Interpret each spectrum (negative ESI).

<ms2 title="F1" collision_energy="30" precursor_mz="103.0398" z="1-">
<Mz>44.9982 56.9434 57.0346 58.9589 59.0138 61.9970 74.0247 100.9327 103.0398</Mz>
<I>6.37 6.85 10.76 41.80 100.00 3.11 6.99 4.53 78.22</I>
<label>"CHO2-" "" "C3H5O-" "" "C2H3O2-" "" "" "" "C4H7O3- precursor"</label>
</ms2>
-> Composition C4H7O3-; not identified further. Estimated probability 1.00. Retention time: 2.1 min.

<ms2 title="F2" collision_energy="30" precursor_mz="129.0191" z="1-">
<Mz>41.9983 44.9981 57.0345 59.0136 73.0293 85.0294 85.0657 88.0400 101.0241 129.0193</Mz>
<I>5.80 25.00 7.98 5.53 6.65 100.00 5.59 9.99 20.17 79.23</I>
<label>"" "CHO2-" "C3H5O-" "C2H3O2-" "C3H5O2-" "C4H5O2-" "" "" "C4H5O3-" "C5H5O4- precursor"</label>
</ms2>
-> C5H5O4-; most likely C5H6O4 as [M-H]-. No structure assigned. Estimated probability 0.95. Retention time: 2.1 min.
Ranked candidates for C5H6O4 [M-H]-: Citraconic acid, CC(=CC(=O)O)C(=O)O, p=0.33 | 2-methyl-3,4-dioxobutanoic acid, CC(C(=O)O)C(=O)C=O, p=0.07 | O=C1CCC(C(=O)O)O1, p=0.04 | 2,5-dioxopentanoic acid, O=CCCC(=O)C(=O)O, p=0.04 | other, p=0.52

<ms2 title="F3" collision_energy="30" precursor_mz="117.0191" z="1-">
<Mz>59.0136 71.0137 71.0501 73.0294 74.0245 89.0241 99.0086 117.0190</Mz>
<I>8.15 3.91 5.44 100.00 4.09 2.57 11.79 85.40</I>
<label>"C2H3O2-" "" "" "C3H5O2-" "" "" "C4H3O3-" "C4H5O4- precursor"</label>
</ms2>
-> Composition C4H5O4-; not identified further. Estimated probability 1.00. Retention time: 2.1 min.

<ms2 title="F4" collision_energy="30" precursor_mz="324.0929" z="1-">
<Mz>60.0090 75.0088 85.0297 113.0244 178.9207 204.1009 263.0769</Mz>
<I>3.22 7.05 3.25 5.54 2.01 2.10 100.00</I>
<label>"" "C2H3O3-" "" "C5H5O3-" "" "" "C10H15O8-"</label>
</ms2>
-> Tentative composition C11H18NO10-. Estimated probability 0.56. Retention time: 2.1 min.

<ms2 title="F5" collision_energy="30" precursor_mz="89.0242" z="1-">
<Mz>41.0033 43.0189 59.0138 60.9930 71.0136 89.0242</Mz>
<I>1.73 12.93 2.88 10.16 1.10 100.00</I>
<label>"C2HO-" "C2H3O-" "C2H3O2-" "CHO3-" "C3H3O2-" "C3H5O3- precursor"</label>
</ms2>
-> Composition C3H5O3-; not identified further. Estimated probability 1.00. Retention time: 2.2 min.

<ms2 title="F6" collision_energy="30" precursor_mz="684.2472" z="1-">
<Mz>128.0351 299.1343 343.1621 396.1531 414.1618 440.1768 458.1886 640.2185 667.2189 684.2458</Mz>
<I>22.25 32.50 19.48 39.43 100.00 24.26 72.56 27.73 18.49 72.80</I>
<label>"C5H6NO3-" "" "" "" "" "" "" "C26H33ClF2N9O6-" "C28H34ClF2N8O7-" "C28H37ClF2N9O7- precursor"</label>
</ms2>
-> Precursor ion composition C28H37ClF2N9O7-; no structure assigned. Retention time: 2.2 min.

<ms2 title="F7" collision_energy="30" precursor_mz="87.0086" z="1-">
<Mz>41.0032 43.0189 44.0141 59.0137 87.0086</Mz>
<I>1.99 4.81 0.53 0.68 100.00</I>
<label>"C2HO-" "C2H3O-" "" "C2H3O2-" "C3H3O3- precursor"</label>
</ms2>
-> Composition C3H3O3-; not identified further. Estimated probability 1.00. Retention time: 2.2 min.

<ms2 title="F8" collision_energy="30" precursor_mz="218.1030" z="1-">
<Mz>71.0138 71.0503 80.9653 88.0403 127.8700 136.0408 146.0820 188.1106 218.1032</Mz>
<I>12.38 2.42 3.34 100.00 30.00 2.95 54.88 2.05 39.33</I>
<label>"C3H3O2-" "" "" "C3H6NO2-" "" "" "C6H12NO3- from *NC(=O)C(O)C(C)(C)CO" "" "C9H16NO5- precursor"</label>
</ms2>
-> [M-H]- of C9H17NO5: pantothenic acid, CC(C)(CO)C(O)C(=O)NCCC(=O)O. Class: Organooxygen compounds. Estimated probability 0.95. Retention time: 2.2 min.
Ranked candidates for C9H17NO5 [M-H]-: pantothenic acid, CC(C)(CO)C(O)C(=O)NCCC(=O)O, p=0.95 | other, p=0.05

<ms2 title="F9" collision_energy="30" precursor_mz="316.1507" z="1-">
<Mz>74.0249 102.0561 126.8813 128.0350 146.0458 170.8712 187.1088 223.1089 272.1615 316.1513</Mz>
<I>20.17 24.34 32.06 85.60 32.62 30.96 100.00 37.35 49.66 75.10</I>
<label>"C2H4NO2-" "C4H8NO2-" "" "C5H6NO3-" "C5H8NO4-" "" "C8H15N2O3-" "C11H15N2O3-" "C12H22N3O4-" "C13H22N3O6- precursor"</label>
</ms2>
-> Composition C13H22N3O6-; not identified further. Estimated probability 1.00. Retention time: 2.2 min.

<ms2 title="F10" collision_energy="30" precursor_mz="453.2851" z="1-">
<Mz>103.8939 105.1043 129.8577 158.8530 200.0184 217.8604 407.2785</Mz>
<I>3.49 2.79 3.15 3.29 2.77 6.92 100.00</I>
<label>"" "" "" "" "" "" "C24H39O5-"</label>
</ms2>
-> Composition C25H41O7-; not identified further. Class: Steroids and steroid derivatives. Estimated probability 1.00. Retention time: 2.2 min.

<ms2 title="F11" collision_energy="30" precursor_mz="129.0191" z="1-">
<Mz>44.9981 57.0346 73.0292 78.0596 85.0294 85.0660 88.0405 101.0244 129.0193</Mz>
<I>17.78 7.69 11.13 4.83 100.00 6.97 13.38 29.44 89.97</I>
<label>"CHO2-" "C3H5O-" "C3H5O2-" "" "C4H5O2-" "" "" "C4H5O3-" "C5H5O4- precursor"</label>
</ms2>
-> C5H5O4-; most likely C5H6O4 as [M-H]-. No structure assigned. Estimated probability 0.95. Retention time: 2.2 min.
Ranked candidates for C5H6O4 [M-H]-: Citraconic acid, CC(=CC(=O)O)C(=O)O, p=0.33 | 2-methyl-3,4-dioxobutanoic acid, CC(C(=O)O)C(=O)C=O, p=0.07 | O=C1CCC(C(=O)O)O1, p=0.04 | 2,5-dioxopentanoic acid, O=CCCC(=O)C(=O)O, p=0.04 | other, p=0.52

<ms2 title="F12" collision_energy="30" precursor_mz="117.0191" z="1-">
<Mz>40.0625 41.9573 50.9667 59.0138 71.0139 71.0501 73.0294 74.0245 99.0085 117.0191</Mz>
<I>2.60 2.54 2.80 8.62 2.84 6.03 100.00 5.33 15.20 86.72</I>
<label>"" "" "" "C2H3O2-" "" "" "C3H5O2-" "" "C4H3O3-" "C4H5O4- precursor"</label>
</ms2>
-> Composition C4H5O4-; not identified further. Estimated probability 1.00. Retention time: 2.2 min.

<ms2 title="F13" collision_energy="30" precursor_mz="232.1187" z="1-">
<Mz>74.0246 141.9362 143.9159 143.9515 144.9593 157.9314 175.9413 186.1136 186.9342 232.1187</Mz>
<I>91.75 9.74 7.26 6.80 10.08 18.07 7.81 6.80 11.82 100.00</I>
<label>"C2H4NO2-" "" "" "" "" "" "" "C9H16NO3-" "" "C10H18NO5- precursor"</label>
</ms2>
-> Composition C10H18NO5-; not identified further. Class: Carboxylic acids and derivatives. Estimated probability 0.98. Retention time: 2.2 min.

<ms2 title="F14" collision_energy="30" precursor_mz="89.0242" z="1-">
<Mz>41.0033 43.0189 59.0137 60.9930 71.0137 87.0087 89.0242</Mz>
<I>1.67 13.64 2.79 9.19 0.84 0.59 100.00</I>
<label>"C2HO-" "C2H3O-" "C2H3O2-" "CHO3-" "C3H3O2-" "" "C3H5O3- precursor"</label>
</ms2>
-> Composition C3H5O3-; not identified further. May be an in-source fragment. Estimated probability 1.00. Retention time: 2.2 min.

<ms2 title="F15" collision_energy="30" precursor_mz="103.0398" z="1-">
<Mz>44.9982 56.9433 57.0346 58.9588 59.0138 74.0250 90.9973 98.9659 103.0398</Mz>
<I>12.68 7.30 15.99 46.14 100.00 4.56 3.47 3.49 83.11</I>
<label>"CHO2-" "" "C3H5O-" "" "C2H3O2-" "" "" "" "C4H7O3- precursor"</label>
</ms2>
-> Composition C4H7O3-; not identified further. Estimated probability 1.00. Retention time: 2.2 min.

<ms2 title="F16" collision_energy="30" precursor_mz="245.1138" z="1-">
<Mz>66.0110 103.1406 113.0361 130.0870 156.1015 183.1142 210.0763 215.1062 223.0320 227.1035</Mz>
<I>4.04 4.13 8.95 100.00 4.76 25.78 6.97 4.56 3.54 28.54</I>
<label>"" "" "C4H5N2O2-" "C6H12NO2-" "" "C9H15N2O2-" "C10H12NO4-" "" "" "C10H15N2O4-"</label>
</ms2>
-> C10H17N2O5-; most likely C10H18N2O5 as [M-H]-. No structure assigned. Class: Carboxylic acids and derivatives. Estimated probability 0.98. Retention time: 2.3 min.
Ranked candidates for C10H18N2O5 [M-H]-: aspartylleucine, CC(C)CC(NC(=O)C(N)CC(=O)O)C(=O)O, p=0.16 | Asp-Ile, CCC(C)C(NC(=O)C(N)CC(=O)O)C(=O)O, p=0.14 | other, p=0.70

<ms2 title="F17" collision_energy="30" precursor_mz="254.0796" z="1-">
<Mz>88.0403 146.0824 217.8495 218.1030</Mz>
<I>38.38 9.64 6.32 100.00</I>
<label>"C3H6NO2-" "C6H12NO3- from *NC(=O)C(O)C(C)(C)CO" "" "C9H16NO5-"</label>
</ms2>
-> [M+Cl]- of C9H17NO5: pantothenic acid, CC(C)(CO)C(O)C(=O)NCCC(=O)O. Class: Organooxygen compounds. Estimated probability 0.95. Retention time: 2.3 min.
Ranked candidates for C9H17NO5 [M+Cl]-: pantothenic acid, CC(C)(CO)C(O)C(=O)NCCC(=O)O, p=0.95 | other, p=0.05

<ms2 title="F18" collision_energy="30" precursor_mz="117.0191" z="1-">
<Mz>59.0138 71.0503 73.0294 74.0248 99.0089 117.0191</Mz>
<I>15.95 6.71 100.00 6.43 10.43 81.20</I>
<label>"C2H3O2-" "" "C3H5O2-" "" "C4H3O3-" "C4H5O4- precursor"</label>
</ms2>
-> Composition C4H5O4-; not identified further. Estimated probability 1.00. Retention time: 2.3 min.

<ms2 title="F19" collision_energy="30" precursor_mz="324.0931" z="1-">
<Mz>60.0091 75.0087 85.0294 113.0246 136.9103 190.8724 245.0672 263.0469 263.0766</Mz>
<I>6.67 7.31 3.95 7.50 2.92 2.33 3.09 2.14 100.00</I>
<label>"CH2NO2-" "C2H3O3-" "" "C5H5O3-" "" "" "" "" "C10H15O8-"</label>
</ms2>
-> Tentative composition C11H18NO10-. Estimated probability 0.56. Retention time: 2.3 min.

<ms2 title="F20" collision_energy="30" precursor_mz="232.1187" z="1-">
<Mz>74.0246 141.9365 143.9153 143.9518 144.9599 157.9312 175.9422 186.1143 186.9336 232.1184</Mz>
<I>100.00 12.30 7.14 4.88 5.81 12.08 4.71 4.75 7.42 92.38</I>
<label>"C2H4NO2-" "" "" "" "" "" "" "" "" "C10H18NO5- precursor"</label>
</ms2>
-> Composition C10H18NO5-; not identified further. Class: Carboxylic acids and derivatives. Estimated probability 0.98. Retention time: 2.3 min.

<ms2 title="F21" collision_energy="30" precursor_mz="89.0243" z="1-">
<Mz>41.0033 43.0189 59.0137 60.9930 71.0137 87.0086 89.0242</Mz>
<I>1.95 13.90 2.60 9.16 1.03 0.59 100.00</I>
<label>"C2HO-" "C2H3O-" "C2H3O2-" "CHO3-" "C3H3O2-" "" "C3H5O3- precursor"</label>
</ms2>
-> Composition C3H5O3-; not identified further. May be an in-source fragment. Estimated probability 1.00. Retention time: 2.3 min.

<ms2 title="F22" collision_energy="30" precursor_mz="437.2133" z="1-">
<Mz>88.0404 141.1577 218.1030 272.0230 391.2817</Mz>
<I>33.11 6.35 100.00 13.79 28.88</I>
<label>"C3H6NO2-" "" "C9H16NO5-" "" ""</label>
</ms2>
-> Composition C18H33N2O10-; not identified further. Estimated probability 0.99. Retention time: 2.3 min.

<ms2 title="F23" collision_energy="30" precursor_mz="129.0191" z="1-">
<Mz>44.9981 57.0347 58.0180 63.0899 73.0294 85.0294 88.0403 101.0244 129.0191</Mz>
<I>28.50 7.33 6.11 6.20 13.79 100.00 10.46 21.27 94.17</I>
<label>"CHO2-" "C3H5O-" "" "" "C3H5O2-" "C4H5O2-" "" "C4H5O3-" "C5H5O4- precursor"</label>
</ms2>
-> C5H5O4-; most likely C5H6O4 as [M-H]-. No structure assigned. Estimated probability 0.94. Retention time: 2.3 min.
Ranked candidates for C5H6O4 [M-H]-: Citraconic acid, CC(=CC(=O)O)C(=O)O, p=0.33 | 2-methyl-3,4-dioxobutanoic acid, CC(C(=O)O)C(=O)C=O, p=0.07 | O=C1CCC(C(=O)O)O1, p=0.04 | 2,5-dioxopentanoic acid, O=CCCC(=O)C(=O)O, p=0.04 | other, p=0.52

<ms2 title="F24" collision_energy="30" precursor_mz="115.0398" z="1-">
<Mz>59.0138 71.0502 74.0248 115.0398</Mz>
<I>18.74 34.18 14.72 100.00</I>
<label>"C2H3O2-" "C4H7O-" "" "C5H7O3- precursor"</label>
</ms2>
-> C5H7O3-; most likely C5H8O3 as [M-H]-. No structure assigned. Estimated probability 0.99. Retention time: 2.3 min.
Ranked candidates for C5H8O3 [M-H]-: 5-oxopentanoate, O=CCCCC(=O)O, p=0.22 | 3-hydroxypent-3-enoic acid, CC=C(O)CC(=O)O, p=0.09 | 4-hydroxypent-2-enoic acid, CC(O)C=CC(=O)O, p=0.03 | other, p=0.66

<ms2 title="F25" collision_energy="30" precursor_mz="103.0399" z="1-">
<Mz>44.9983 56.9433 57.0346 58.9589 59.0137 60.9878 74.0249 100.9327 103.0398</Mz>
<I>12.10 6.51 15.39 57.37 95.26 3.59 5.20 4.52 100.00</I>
<label>"CHO2-" "" "C3H5O-" "" "C2H3O2-" "" "" "" "C4H7O3- precursor"</label>
</ms2>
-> Composition C4H7O3-; not identified further. Estimated probability 1.00. Retention time: 2.3 min.

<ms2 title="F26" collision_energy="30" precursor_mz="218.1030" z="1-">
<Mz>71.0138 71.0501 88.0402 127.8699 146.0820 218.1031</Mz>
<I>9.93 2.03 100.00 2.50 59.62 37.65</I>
<label>"C3H3O2-" "" "C3H6NO2-" "" "C6H12NO3-" "C9H16NO5- precursor"</label>
</ms2>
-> Composition C9H16NO5-; not identified further. Class: Organooxygen compounds. Estimated probability 1.00. Retention time: 2.3 min.

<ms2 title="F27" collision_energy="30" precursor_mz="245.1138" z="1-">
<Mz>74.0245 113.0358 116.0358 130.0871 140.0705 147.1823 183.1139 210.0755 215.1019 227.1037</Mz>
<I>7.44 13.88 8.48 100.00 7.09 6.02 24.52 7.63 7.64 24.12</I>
<label>"C2H4NO2-" "C4H5N2O2-" "C4H6NO3-" "C6H12NO2-" "C7H10NO2-" "" "C9H15N2O2-" "" "" "C10H15N2O4-"</label>
</ms2>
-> C10H17N2O5-; most likely C10H18N2O5 as [M-H]-. No structure assigned. Class: Carboxylic acids and derivatives. Estimated probability 0.97. Retention time: 2.3 min.
Ranked candidates for C10H18N2O5 [M-H]-: aspartylleucine, CC(C)CC(NC(=O)C(N)CC(=O)O)C(=O)O, p=0.16 | Asp-Ile, CCC(C)C(NC(=O)C(N)CC(=O)O)C(=O)O, p=0.14 | other, p=0.70

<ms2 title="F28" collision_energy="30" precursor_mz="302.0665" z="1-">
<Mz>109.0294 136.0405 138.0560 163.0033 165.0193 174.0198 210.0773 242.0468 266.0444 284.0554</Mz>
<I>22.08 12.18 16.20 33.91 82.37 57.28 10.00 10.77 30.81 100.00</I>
<label>"C6H5O2-" "C7H6NO2-" "C7H8NO2-" "" "C8H5O4-" "" "" "" "" "C15H10NO5-"</label>
</ms2>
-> Composition C15H12NO6-; not identified further. Estimated probability 1.00. Retention time: 2.3 min.

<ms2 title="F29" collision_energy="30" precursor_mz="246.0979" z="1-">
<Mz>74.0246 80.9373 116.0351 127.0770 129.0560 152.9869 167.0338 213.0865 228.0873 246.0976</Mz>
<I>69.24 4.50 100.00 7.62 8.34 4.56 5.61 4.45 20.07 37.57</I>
<label>"C2H4NO2-" "" "C4H6NO3-" "C7H11O2-" "C6H9O3-" "" "C8H7O4-" "" "C10H14NO5-" "C10H16NO6- precursor"</label>
</ms2>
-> Composition C10H16NO6-; not identified further. Class: Carboxylic acids and derivatives. Estimated probability 1.00. Retention time: 2.3 min.

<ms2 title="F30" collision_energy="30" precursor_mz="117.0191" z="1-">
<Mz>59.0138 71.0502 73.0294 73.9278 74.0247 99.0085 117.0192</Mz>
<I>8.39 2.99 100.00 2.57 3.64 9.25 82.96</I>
<label>"C2H3O2-" "" "C3H5O2-" "" "" "C4H3O3-" "C4H5O4- precursor"</label>
</ms2>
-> Composition C4H5O4-; not identified further. Estimated probability 1.00. Retention time: 2.4 min.

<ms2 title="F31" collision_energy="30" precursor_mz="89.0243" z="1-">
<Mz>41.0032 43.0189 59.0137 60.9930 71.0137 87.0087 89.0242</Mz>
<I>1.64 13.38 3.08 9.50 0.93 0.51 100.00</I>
<label>"C2HO-" "C2H3O-" "C2H3O2-" "CHO3-" "C3H3O2-" "" "C3H5O3- precursor"</label>
</ms2>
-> Composition C3H5O3-; not identified further. May be an in-source fragment. Estimated probability 1.00. Retention time: 2.4 min.

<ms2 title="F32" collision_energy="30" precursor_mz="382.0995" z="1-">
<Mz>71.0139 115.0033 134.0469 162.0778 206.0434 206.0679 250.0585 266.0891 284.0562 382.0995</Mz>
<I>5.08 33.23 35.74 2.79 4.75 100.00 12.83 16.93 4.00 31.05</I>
<label>"" "C4H3O4- from *C(CC(=O)O)C(=O)O" "C5H4N5- deprotonated adenine" "" "" "C8H8N5O2-" "C9H8N5O4- from *n1cnc2c(NC(CC(=O)O)C(=O)O)ncnc21" "C10H12N5O4- from *Nc1ncnc2c1ncn2C1OC(CO)C(O)C1O" "" "C14H16N5O8- precursor"</label>
</ms2>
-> S-N6-succinyladenosine, C14H17N5O8, [M-H]-, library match (level 2). SMILES O=C(O)CC(Nc1ncnc2c1ncn2C1OC(CO)C(O)C1O)C(=O)O. (Purine nucleosides). Retention time: 2.4 min.

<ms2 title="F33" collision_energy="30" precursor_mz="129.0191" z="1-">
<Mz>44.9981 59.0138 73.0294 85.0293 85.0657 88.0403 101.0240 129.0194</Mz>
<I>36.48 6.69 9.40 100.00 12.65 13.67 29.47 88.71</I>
<label>"CHO2-" "C2H3O2-" "C3H5O2-" "C4H5O2-" "" "" "C4H5O3-" "C5H5O4- precursor"</label>
</ms2>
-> Composition C5H5O4-; not identified further. May be an in-source fragment. Estimated probability 1.00. Retention time: 2.4 min.

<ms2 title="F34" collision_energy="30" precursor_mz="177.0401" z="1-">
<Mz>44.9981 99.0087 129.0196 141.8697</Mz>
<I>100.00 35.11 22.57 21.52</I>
<label>"CHO2-" "C4H3O3-" "C5H5O4-" ""</label>
</ms2>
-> Composition C6H9O6-; not identified further. Estimated probability 1.00. Retention time: 2.4 min.

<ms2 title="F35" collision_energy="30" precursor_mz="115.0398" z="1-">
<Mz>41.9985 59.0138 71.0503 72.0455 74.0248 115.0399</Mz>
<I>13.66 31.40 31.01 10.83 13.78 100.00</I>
<label>"" "C2H3O2-" "C4H7O-" "" "" "C5H7O3- precursor"</label>
</ms2>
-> C5H7O3-; most likely C5H8O3 as [M-H]-. No structure assigned. Class: Fatty Acyls. Estimated probability 0.98. Retention time: 2.4 min.
Ranked candidates for C5H8O3 [M-H]-: 5-oxopentanoate, O=CCCCC(=O)O, p=0.56 | Levulinic acid, CC(=O)CCC(=O)O, p=0.04 | other, p=0.40

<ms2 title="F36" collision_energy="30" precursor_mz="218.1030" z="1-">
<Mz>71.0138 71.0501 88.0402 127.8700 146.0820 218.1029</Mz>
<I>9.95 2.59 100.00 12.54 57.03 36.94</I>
<label>"C3H3O2-" "" "C3H6NO2-" "" "C6H12NO3- from *NC(=O)C(O)C(C)(C)CO" "C9H16NO5- precursor"</label>
</ms2>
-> [M-H]- of C9H17NO5: pantothenic acid, CC(C)(CO)C(O)C(=O)NCCC(=O)O. Class: Organooxygen compounds. Estimated probability 0.97. Retention time: 2.4 min.
Ranked candidates for C9H17NO5 [M-H]-: pantothenic acid, CC(C)(CO)C(O)C(=O)NCCC(=O)O, p=0.97 | other, p=0.03

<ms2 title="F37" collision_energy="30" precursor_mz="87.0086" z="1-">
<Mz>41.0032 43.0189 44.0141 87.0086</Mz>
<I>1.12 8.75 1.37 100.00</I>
<label>"C2HO-" "C2H3O-" "" "C3H3O3- precursor"</label>
</ms2>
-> Composition C3H3O3-; not identified further. Estimated probability 1.00. Retention time: 2.4 min.

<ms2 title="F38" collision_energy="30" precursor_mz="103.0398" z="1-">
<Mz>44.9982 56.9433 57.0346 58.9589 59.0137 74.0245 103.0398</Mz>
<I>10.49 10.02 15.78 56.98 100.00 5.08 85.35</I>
<label>"CHO2-" "" "C3H5O-" "" "C2H3O2-" "" "C4H7O3- precursor"</label>
</ms2>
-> Composition C4H7O3-; not identified further. Estimated probability 1.00. Retention time: 2.4 min.

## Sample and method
Sample origin: Mus musculus
Acquired on: Thermo Orbitrap Exploris 120
Run details: treatment: saline control (gavage); dose: 0 mg/kg; strain: C57BL/6J; time: 8 weeks; extract: 80% methanol-water; material: ileal contents
Data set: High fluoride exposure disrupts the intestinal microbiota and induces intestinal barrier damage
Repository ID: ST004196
